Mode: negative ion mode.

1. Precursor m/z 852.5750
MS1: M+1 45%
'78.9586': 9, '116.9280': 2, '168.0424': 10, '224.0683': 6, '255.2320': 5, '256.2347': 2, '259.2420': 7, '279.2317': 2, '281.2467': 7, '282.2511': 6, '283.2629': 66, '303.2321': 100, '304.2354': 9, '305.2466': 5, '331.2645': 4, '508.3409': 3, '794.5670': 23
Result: The ion is C45H84NNaO10P-. This ion alone may not settle the call. Estimated probability 0.92. It comes off at 579 s. Energy setting: 35.
Assigned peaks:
78.9586 = O3P-
255.2320 = C16H31O2-
259.2420 = C19H31-
281.2467 = C18H33O2-
283.2629 = C18H35O2-
303.2321 = C20H31O2-
305.2466 = C20H33O2-
794.5670 = C45H81NO8P-

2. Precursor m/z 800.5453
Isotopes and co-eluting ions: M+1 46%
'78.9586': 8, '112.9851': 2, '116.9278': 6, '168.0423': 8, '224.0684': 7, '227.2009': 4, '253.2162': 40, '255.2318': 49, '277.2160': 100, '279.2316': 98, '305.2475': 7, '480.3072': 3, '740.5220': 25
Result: Fragments are those of a phosphatidylcholine. Mass fits PC 34:3, C42H78NO8P, as [M+HCOO]-. It comes off at 579 s. Energy setting: 35.
Assigned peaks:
78.9586 = O3P-
168.0423 = C4H11NO4P-
224.0684 = C7H15NO5P-
253.2162 = C16H29O2-
255.2318 = C16H31O2-
277.2160 = C18H29O2-
279.2316 = C18H31O2-
305.2475 = C20H33O2-

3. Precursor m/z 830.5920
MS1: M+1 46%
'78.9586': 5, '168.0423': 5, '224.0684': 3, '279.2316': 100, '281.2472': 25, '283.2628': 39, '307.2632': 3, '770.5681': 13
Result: [M+HCOO]- of PC 36:2, C44H84NO8P (rule-based lipid annotation). It comes off at 579 s. Energy setting: 35.
Assigned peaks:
78.9586 = O3P-
168.0423 = C4H11NO4P-
279.2316 = C18H31O2-
281.2472 = C18H33O2-
283.2628 = C18H35O2-
770.5681 = C43H81NO8P-

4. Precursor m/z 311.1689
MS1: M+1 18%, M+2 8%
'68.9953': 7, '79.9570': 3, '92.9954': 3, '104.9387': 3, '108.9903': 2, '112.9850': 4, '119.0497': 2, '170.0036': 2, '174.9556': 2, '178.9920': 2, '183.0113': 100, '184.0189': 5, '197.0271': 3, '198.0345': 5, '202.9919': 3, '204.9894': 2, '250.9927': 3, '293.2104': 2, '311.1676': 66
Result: Likely formula C17H28O3S ([M-H]-, ion C17H27O3S-). Estimated probability 0.96. It comes off at 580 s. Energy setting: 35.
Candidates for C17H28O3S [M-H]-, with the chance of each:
4-undecan-3-ylbenzenesulfonic acid, CCCCCCCCC(CC)c1ccc(S(=O)(=O)O)cc1: 13%
4-undecan-6-ylbenzenesulfonic acid, CCCCCC(CCCCC)c1ccc(S(=O)(=O)O)cc1: 11%
C11-LAS, CCCCCCC(CCCC)c1ccc(S(=O)(=O)O)cc1: 7%
4-undecan-2-ylbenzenesulfonic acid, CCCCCCCCCC(C)c1ccc(S(=O)(=O)O)cc1: 7%
something else: 62%
Assigned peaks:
183.0113 = C8H7O3S-
311.1676 = precursor

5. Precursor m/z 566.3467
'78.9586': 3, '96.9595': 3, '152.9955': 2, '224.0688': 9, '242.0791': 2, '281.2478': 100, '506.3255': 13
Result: Likely formula C26H52NO7P ([M+HCOO]-, ion C27H53NO9P-). Class: Glycerophospholipids. Estimated probability 0.99. It comes off at 580 s. Energy setting: 35.
Assigned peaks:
224.0688 = C7H15NO5P-
281.2478 = C18H33O2-

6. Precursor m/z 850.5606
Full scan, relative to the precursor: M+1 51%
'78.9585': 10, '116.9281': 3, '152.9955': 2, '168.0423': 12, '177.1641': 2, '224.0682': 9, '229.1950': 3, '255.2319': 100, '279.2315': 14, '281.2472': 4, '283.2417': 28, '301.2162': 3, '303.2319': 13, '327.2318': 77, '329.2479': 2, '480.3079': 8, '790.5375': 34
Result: Lipid: PC 16:0_22:6 (C46H80NO8P, [M+HCOO]-). Chain lengths come from the fragments; sn-positions and double-bond positions are open. It comes off at 581 s. Energy setting: 35.
Assigned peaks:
78.9585 = O3P-
168.0423 = C4H11NO4P-
224.0682 = C7H15NO5P-
255.2319 = C16H31O2-
279.2315 = C18H31O2-
283.2417 = C21H31-
303.2319 = C20H31O2-
327.2318 = C22H31O2-

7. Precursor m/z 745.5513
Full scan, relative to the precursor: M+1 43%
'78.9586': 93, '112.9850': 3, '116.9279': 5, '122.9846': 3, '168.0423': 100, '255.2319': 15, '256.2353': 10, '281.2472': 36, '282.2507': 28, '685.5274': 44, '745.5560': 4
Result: Lipid: SM 34:2;O2 (C39H77N2O6P, [M+HCOO]-). Sum composition; the individual chains are not resolved. It comes off at 581 s. Energy setting: 35.
Assigned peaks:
78.9586 = O3P-
168.0423 = C4H11NO4P-
255.2319 = C16H31O2-
281.2472 = C18H33O2-

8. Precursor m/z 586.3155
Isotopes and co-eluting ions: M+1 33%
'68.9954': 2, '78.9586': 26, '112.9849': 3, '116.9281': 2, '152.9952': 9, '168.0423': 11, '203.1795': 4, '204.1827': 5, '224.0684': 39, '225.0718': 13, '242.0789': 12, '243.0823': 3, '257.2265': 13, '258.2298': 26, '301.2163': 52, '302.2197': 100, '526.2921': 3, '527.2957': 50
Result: [M+HCOO]- of LPC 20:5, C28H48NO7P (rule-based lipid annotation). Double-bond position and branching are not determined. It comes off at 582 s. Energy setting: 35.
Assigned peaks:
78.9586 = O3P-
152.9952 = C3H6O5P-
168.0423 = C4H11NO4P-
224.0684 = C7H15NO5P-
242.0789 = C7H17NO6P-
257.2265 = C19H29-
301.2163 = C20H29O2-

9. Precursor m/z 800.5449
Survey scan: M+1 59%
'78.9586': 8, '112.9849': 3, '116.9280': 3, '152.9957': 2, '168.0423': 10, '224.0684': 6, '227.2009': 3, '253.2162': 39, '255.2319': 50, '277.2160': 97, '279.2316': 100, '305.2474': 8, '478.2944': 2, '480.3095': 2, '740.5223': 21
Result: PC 34:3, C42H78NO8P, [M+HCOO]-; phosphatidylcholine by its class-specific fragments. It comes off at 582 s. Energy setting: 35.
Assigned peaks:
78.9586 = O3P-
168.0423 = C4H11NO4P-
224.0684 = C7H15NO5P-
253.2162 = C16H29O2-
255.2319 = C16H31O2-
277.2160 = C18H29O2-
279.2316 = C18H31O2-
305.2474 = C20H33O2-

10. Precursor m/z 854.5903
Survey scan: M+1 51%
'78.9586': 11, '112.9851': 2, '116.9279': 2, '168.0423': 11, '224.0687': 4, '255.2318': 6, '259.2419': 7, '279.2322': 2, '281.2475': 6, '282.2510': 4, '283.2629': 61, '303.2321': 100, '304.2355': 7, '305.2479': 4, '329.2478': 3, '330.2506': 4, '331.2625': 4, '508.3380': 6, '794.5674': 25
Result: phosphatidylcholine; PC 18:0_20:4; C46H84NO8P; [M+HCOO]-. It comes off at 582 s. Energy setting: 35.
Assigned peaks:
78.9586 = O3P-
168.0423 = C4H11NO4P-
224.0687 = C7H15NO5P-
255.2318 = C16H31O2-
259.2419 = C19H31-
281.2475 = C18H33O2-
283.2629 = C18H35O2-
303.2321 = C20H31O2-
305.2479 = C20H33O2-
508.3380 = C25H51NO7P-
794.5674 = C45H81NO8P-

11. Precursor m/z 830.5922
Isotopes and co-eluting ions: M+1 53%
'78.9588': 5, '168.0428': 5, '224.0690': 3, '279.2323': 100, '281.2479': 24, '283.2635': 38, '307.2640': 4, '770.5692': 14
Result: PC 36:2, C44H84NO8P, [M+HCOO]-; phosphatidylcholine by its class-specific fragments. It comes off at 583 s. Energy setting: 35.
Assigned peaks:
78.9588 = O3P-
168.0428 = C4H11NO4P-
279.2323 = C18H31O2-
281.2479 = C18H33O2-
283.2635 = C18H35O2-

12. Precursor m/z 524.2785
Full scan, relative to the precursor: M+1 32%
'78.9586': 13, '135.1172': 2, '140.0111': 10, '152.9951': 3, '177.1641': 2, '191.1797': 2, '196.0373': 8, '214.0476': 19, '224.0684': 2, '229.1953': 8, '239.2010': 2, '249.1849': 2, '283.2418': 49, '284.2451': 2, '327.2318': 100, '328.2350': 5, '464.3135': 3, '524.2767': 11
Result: lysophosphatidylethanolamine; LPE 22:6; C27H44NO7P; [M-H]-. It comes off at 583 s. Energy setting: 35.
Assigned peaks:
78.9586 = O3P-
140.0111 = C2H7NO4P-
196.0373 = C5H11NO5P-
214.0476 = C5H13NO6P-
229.1953 = C17H25-
283.2418 = C21H31-
327.2318 = C22H31O2-
524.2767 = precursor

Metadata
Organism or sample type: Homo sapiens
MS platform: Thermo Orbitrap Fusion Lumos Tribrid
Treatment: CD19 CAR T cell therapy
Clinical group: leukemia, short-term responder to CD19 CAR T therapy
Time: day 28 after CAR T infusion
Material: bone marrow serum
Method: reversed-phase negative
Sample: sample source: Bone marrow serum
Project: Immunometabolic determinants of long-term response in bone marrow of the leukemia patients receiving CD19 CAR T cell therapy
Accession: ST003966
